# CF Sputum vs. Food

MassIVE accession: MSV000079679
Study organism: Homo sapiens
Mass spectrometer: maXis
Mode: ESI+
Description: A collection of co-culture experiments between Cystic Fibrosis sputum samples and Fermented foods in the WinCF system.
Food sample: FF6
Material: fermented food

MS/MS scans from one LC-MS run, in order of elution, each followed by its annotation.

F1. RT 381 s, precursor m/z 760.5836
164.9281	9
184.0735	100	C5H15NO4P+
227.1235	9
304.1289	10
325.9800	9
437.1914	14
496.6950	9
501.9631	9
529.3374	9
584.9099	8
What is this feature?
PC 34:1, C42H82NO8P, [M+H]+; phosphatidylcholine by its class-specific fragments.

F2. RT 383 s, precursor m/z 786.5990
184.0732	100	C5H15NO4P+
184.1184	10
345.1313	9
437.1938	11
439.3381	11
469.2461	9
547.1288	9
601.1161	10
603.5341	11	C39H71O4+
605.5481	47
Annotation?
Lipid: PC 36:2 (C44H84NO8P, [M+H]+). Only the total of carbons and double bonds is known.

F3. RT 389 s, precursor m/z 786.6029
86.0979	11
115.0864	12
128.0728	13
133.0882	12
184.0734	100	C5H15NO4P+
280.8233	13
389.7890	14
515.1608	12
605.5573	49
786.5998	21	C44H85NO8P+ (precursor)
Which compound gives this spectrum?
Level 3: PC 36:2 | C44H84NO8P | [M+H]+.

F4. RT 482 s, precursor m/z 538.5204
88.0791	8
95.0860	9	C7H11+
207.1397	8
252.2696	9	C17H34N+
253.2222	8
264.2683	100	C18H34N+
265.2734	13
270.2832	27
282.2791	15	C18H36NO+
292.1578	8
What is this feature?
[M+H]+ of Cer 18:1;O2/16:0, C34H67NO3 (rule-based lipid annotation).

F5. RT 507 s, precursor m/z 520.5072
184.0710	18
189.0682	17
219.1723	17
227.1084	18
241.0330	16
252.2704	25
264.2673	100
270.2754	16
282.3170	16	C19H40N+
378.3239	16
Annotation?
Fragments are those of a ceramide. Mass fits Cer 18:1;O2/16:0, C34H67NO3, as [M+H-H2O]+.

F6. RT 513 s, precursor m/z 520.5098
83.0630	11
84.0442	11	C4H6NO+
95.0839	10
109.1019	16	C8H13+
191.0247	10
253.2695	15
264.0875	11
264.2684	100	C18H34N+
265.2687	30
429.2794	10
Which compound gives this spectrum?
[M+H-H2O]+ of Cer 18:1;O2/16:0, C34H67NO3 (rule-based lipid annotation).

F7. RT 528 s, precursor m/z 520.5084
219.1774	8
235.1832	6
252.2697	25	C17H34N+
258.0494	6
264.2678	100	C18H34N+
265.2745	34
282.2767	16
364.2860	6
381.2872	6
395.1041	6
Which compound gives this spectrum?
Head-group and chain ions give ceramide: Cer 18:1;O2/16:0, C34H67NO3, [M+H-H2O]+.

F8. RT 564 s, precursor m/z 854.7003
149.1364	7
184.0737	100	C5H15NO4P+
187.0648	8
459.3010	8	C28H44O3P+
494.5601	7
560.4990	8
577.5141	7
592.5417	13	C34H75NO4P+
652.6572	7
854.6953	16	C50H97NO7P+ (precursor)
What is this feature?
ether phosphatidylcholine; PC O-42:3; C50H96NO7P; [M+H]+.

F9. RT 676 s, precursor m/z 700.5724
124.0877	12
184.0734	56
253.0712	20	C12H13O6+
264.2701	100	C18H34N+
265.2747	20
282.2796	19	C18H36NO+
327.1417	13
502.4917	18
591.3850	12
682.5617	15	C40H76NO7+ (H2O lost)
What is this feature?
hexosylceramide; HexCer 18:1;O2/16:0; C40H77NO8; [M+H]+.

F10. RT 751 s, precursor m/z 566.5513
95.0839	4
181.0495	6
236.2359	9
252.2696	14	C17H34N+
264.2683	100	C18H34N+
265.2720	20
282.2778	16
292.2985	6
530.5251	4
548.5384	7	C36H70NO2+ (H2O lost)
Which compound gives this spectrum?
Cer 18:1;O2/18:0, C36H71NO3, [M+H]+; ceramide by its class-specific fragments. Double-bond positions are not determined.
